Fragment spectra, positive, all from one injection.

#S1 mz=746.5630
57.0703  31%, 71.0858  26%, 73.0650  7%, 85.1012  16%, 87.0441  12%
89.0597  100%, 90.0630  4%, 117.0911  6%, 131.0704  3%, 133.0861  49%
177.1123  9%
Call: Ion C37H80NO13+, likely [M+NH4]+ of C37H76O13; structure open. Class: Organooxygen compounds. Retention time: 6.2 min.
Peaks: m/z 57.0703 C4H9+; m/z 71.0858 C5H11+; m/z 73.0650 C4H9O+; m/z 85.1012 C6H13+; m/z 87.0441 C4H7O2+; m/z 89.0597 C4H9O2+; m/z 117.0911 C6H13O2+; m/z 133.0861 C6H13O3+; m/z 177.1123 C8H17O4+
Ranked candidates for C37H76O13 [M+NH4]+: CCCCCCCCCCCCCOCCOCCOCCOCCOCCOCCOCCOCCOCCOCCOCCOCCO (0.30); CC(C)CCCCCCCCCCOCCOCCOCCOCCOCCOCCOCCOCCOCCOCCOCCOCCO (0.06); other (0.64)

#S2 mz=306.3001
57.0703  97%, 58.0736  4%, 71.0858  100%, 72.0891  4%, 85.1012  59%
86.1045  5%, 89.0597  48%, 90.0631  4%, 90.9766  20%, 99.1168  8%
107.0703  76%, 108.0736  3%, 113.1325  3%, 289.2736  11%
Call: Ion C17H40NO3+, likely [M+NH4]+ of C17H36O3; structure open. Class: Organooxygen compounds. Retention time: 6.2 min.
Peaks: m/z 57.0703 C4H9+; m/z 71.0858 C5H11+; m/z 85.1012 C6H13+; m/z 99.1168 C7H15+; m/z 107.0703 C4H11O3+; m/z 289.2736 C17H37O3+ (NH3 lost)
Ranked candidates for C17H36O3 [M+NH4]+: 2-(2-tridecoxyethoxy)ethanol, CCCCCCCCCCCCCOCCOCCO (0.16); other (0.84)

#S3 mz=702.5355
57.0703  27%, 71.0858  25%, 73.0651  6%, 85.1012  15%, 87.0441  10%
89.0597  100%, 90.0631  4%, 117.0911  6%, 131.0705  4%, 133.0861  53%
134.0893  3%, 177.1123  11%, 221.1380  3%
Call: Ion C35H76NO12+, likely [M+NH4]+ of C35H72O12; structure open. Class: Organooxygen compounds. Retention time: 6.2 min.
Peaks: m/z 57.0703 C4H9+; m/z 71.0858 C5H11+; m/z 73.0651 C4H9O+; m/z 85.1012 C6H13+; m/z 87.0441 C4H7O2+; m/z 89.0597 C4H9O2+; m/z 117.0911 C6H13O2+; m/z 133.0861 C6H13O3+; m/z 177.1123 C8H17O4+
Ranked candidates for C35H72O12 [M+NH4]+: CCCCCCCCCCCCCOCCOCCOCCOCCOCCOCCOCCOCCOCCOCCOCCO (0.30); CC(C)CCCCCCCCCCOCCOCCOCCOCCOCCOCCOCCOCCOCCOCCOCCO (0.08); other (0.62)

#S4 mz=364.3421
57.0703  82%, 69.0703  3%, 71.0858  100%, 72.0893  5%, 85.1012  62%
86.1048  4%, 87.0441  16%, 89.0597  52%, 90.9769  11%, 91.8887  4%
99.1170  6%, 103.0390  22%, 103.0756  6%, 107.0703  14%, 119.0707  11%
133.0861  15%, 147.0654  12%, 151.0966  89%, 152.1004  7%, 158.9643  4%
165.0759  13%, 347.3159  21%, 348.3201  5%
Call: Ion C20H46NO4+, likely [M+NH4]+ of C20H42O4; structure open. Class: Organooxygen compounds. Retention time: 6.2 min.
Peaks: m/z 57.0703 C4H9+; m/z 71.0858 C5H11+; m/z 85.1012 C6H13+; m/z 87.0441 C4H7O2+; m/z 99.1170 C7H15+; m/z 103.0390 C4H7O3+; m/z 103.0756 C5H11O2+; m/z 107.0703 C4H11O3+; m/z 119.0707 C5H11O3+; m/z 151.0966 C6H15O4+; m/z 347.3159 C20H43O4+ (NH3 lost)
Ranked candidates for C20H42O4 [M+NH4]+: 2-[2-(2-tetradecoxyethoxy)ethoxy]ethanol, CCCCCCCCCCCCCCOCCOCCOCCO (0.44); other (0.56)

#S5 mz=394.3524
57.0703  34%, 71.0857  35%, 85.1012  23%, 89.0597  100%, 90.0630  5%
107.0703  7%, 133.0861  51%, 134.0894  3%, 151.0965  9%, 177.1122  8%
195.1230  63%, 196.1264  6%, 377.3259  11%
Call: Ion C21H48NO5+, likely [M+NH4]+ of C21H44O5; structure open. Class: Organooxygen compounds. Retention time: 6.2 min.
Peaks: m/z 57.0703 C4H9+; m/z 71.0857 C5H11+; m/z 85.1012 C6H13+; m/z 107.0703 C4H11O3+; m/z 151.0965 C6H15O4+; m/z 195.1230 C8H19O5+; m/z 377.3259 C21H45O5+ (NH3 lost)
Ranked candidates for C21H44O5 [M+NH4]+: 2-[2-[2-(2-tridecoxyethoxy)ethoxy]ethoxy]ethanol, CCCCCCCCCCCCCOCCOCCOCCOCCO (0.30); 2-[2-[2-[2-(11-methyldodecoxy)ethoxy]ethoxy]ethoxy]ethanol, CC(C)CCCCCCCCCCOCCOCCOCCOCCO (0.05); other (0.65)

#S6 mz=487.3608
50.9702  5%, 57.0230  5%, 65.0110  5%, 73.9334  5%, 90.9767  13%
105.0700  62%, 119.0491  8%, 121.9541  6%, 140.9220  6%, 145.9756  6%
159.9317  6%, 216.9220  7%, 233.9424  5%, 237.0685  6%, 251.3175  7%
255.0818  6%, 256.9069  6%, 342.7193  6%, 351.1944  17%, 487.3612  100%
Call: Ion C25H52NaO7+, likely [M+Na]+ of C25H52O7; structure open. Class: Organooxygen compounds. Another ion of the same compound would help confirm this. Retention time: 6.3 min.
Peaks: m/z 105.0700 C8H9+; m/z 119.0491 C8H7O+; m/z 487.3612 precursor

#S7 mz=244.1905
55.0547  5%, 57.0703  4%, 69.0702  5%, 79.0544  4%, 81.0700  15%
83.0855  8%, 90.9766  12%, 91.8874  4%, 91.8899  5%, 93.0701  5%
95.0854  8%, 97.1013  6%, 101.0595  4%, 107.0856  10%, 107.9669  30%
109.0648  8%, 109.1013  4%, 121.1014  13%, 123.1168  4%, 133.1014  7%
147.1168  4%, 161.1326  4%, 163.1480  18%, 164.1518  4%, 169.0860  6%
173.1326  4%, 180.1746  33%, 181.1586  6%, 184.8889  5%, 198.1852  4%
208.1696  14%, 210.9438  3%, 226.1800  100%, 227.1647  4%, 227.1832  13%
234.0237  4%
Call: Ion C13H26NO3+, likely [M+H]+ of C13H25NO3; structure open. Class: Fatty Acyls. Retention time: 6.3 min.
Peaks: m/z 55.0547 C4H7+; m/z 69.0702 C5H9+; m/z 79.0544 C6H7+; m/z 81.0700 C6H9+; m/z 83.0855 C6H11+; m/z 93.0701 C7H9+; m/z 95.0854 C7H11+; m/z 97.1013 C7H13+; m/z 107.0856 C8H11+; m/z 109.0648 C7H9O+; m/z 109.1013 C8H13+; m/z 121.1014 C9H13+; m/z 133.1014 C10H13+; m/z 147.1168 C11H15+ (C2H11NO3 lost); m/z 163.1480 C12H19+ (CH7NO3 lost); m/z 173.1326 C13H17+ (H9NO3 lost); m/z 180.1746 C12H22N+ (CH2O2 + H2O lost); m/z 181.1586 C12H21O+ (CH5NO2 lost); m/z 198.1852 C12H24NO+ (CH2O2 lost); m/z 208.1696 C13H22NO+ (2 H2O lost); m/z 226.1800 C13H24NO2+ (H2O lost)
Ranked candidates for C13H25NO3 [M+H]+: 13-amino-13-oxotridecanoic acid, NC(=O)CCCCCCCCCCCC(=O)O (in silico) (0.13); N-Undecanoylglycine, CCCCCCCCCCC(=O)NCC(=O)O (0.05); other (0.82)

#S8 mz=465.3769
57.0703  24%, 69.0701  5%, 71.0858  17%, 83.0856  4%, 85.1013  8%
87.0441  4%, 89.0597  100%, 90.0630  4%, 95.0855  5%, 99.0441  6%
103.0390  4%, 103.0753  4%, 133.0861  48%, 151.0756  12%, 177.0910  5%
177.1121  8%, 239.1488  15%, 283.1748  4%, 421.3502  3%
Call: Ion C25H53O7+, likely [M+H]+ of C25H52O7; structure open. Class: Organooxygen compounds. Retention time: 6.3 min.
Peaks: m/z 57.0703 C4H9+; m/z 69.0701 C5H9+; m/z 71.0858 C5H11+; m/z 85.1013 C6H13+; m/z 95.0855 C7H11+; m/z 99.0441 C5H7O2+; m/z 103.0390 C4H7O3+; m/z 151.0756 C9H11O2+; m/z 177.0910 C11H13O2+; m/z 239.1488 C10H23O6+
Ranked candidates for C25H52O7 [M+H]+: CCCCCCCCCCCCCOCCOCCOCCOCCOCCOCCO (0.30); CC(C)CCCCCCCCCCOCCOCCOCCOCCOCCOCCO (0.12); other (0.58)

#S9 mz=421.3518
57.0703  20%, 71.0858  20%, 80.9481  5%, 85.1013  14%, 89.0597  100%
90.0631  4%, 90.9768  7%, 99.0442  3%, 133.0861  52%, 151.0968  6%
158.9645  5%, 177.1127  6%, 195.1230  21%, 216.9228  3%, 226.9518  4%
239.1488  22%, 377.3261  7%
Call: Ion C23H49O6+, likely [M+H]+ of C23H48O6; structure open. Class: Organooxygen compounds. Retention time: 6.4 min.
Peaks: m/z 57.0703 C4H9+; m/z 71.0858 C5H11+; m/z 85.1013 C6H13+; m/z 151.0968 C6H15O4+; m/z 195.1230 C8H19O5+; m/z 239.1488 C10H23O6+; m/z 377.3261 C21H45O5+ (C2H4O lost)
Ranked candidates for C23H48O6 [M+H]+: 2-[2-[2-[2-(2-tridecoxyethoxy)ethoxy]ethoxy]ethoxy]ethanol, CCCCCCCCCCCCCOCCOCCOCCOCCOCCO (0.48); other (0.52)

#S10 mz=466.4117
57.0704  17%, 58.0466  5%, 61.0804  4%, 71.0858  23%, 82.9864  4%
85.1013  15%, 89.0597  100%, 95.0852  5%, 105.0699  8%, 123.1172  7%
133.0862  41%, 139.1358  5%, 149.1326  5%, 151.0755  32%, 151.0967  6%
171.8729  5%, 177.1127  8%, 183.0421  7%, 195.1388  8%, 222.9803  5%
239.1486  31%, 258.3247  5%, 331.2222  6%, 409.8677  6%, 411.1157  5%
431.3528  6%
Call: Ion C25H56NO6+, likely [M+NH4]+ of C25H52O6; structure open. Class: Organooxygen compounds. Retention time: 6.4 min.
Peaks: m/z 57.0704 C4H9+; m/z 71.0858 C5H11+; m/z 85.1013 C6H13+; m/z 95.0852 C7H11+; m/z 105.0699 C8H9+; m/z 123.1172 C9H15+; m/z 149.1326 C11H17+; m/z 151.0755 C9H11O2+; m/z 151.0967 C6H15O4+; m/z 195.1388 C12H19O2+; m/z 239.1486 C10H23O6+
Ranked candidates for C25H52O6 [M+NH4]+: CCCCCCCCCCCCCCCOCCOCCOCCOCCOCCO (0.54); other (0.46)

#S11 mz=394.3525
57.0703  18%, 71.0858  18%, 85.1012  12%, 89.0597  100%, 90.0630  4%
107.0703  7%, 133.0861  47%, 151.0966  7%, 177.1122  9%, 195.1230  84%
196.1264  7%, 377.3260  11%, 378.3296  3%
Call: Ion C21H48NO5+, likely [M+NH4]+ of C21H44O5; structure open. Class: Organooxygen compounds. Retention time: 6.4 min.
Peaks: m/z 57.0703 C4H9+; m/z 71.0858 C5H11+; m/z 85.1012 C6H13+; m/z 107.0703 C4H11O3+; m/z 151.0966 C6H15O4+; m/z 195.1230 C8H19O5+; m/z 377.3260 C21H45O5+ (NH3 lost)
Ranked candidates for C21H44O5 [M+NH4]+: 2-[2-[2-(2-tridecoxyethoxy)ethoxy]ethoxy]ethanol, CCCCCCCCCCCCCOCCOCCOCCOCCO (0.30); 2-[2-[2-[2-(11-methyldodecoxy)ethoxy]ethoxy]ethoxy]ethanol, CC(C)CCCCCCCCCCOCCOCCOCCOCCO (0.05); other (0.65)

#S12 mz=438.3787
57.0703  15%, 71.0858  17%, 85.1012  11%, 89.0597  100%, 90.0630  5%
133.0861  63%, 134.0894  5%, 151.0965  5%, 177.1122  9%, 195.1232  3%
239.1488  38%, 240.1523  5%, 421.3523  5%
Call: Ion C23H52NO6+, likely [M+NH4]+ of C23H48O6; structure open. Class: Organooxygen compounds. Retention time: 6.4 min.
Peaks: m/z 57.0703 C4H9+; m/z 71.0858 C5H11+; m/z 85.1012 C6H13+; m/z 151.0965 C6H15O4+; m/z 239.1488 C10H23O6+; m/z 421.3523 C23H49O6+ (NH3 lost)
Ranked candidates for C23H48O6 [M+NH4]+: 2-[2-[2-[2-(2-tridecoxyethoxy)ethoxy]ethoxy]ethoxy]ethanol, CCCCCCCCCCCCCOCCOCCOCCOCCOCCO (0.30); CCCCCCCCCCCC(C)OCCOCCOCCOCCOCCO (in silico) (0.07); other (0.63)

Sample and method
Species: Homo sapiens
Acquired on: Q Exactive
Preparation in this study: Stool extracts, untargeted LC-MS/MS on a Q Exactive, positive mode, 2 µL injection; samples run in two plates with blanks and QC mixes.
Study design: Stool metabolomics of people with schizophrenia in an aging study, measured by untargeted LC-MS in positive mode across two plates.
Method: positive mode, Q Exactive
Material: stool
Clinical group: schizophrenia
Title: Schizophrenia and aging study
Keywords: Metabolomics, Stool, LC/MS
Repository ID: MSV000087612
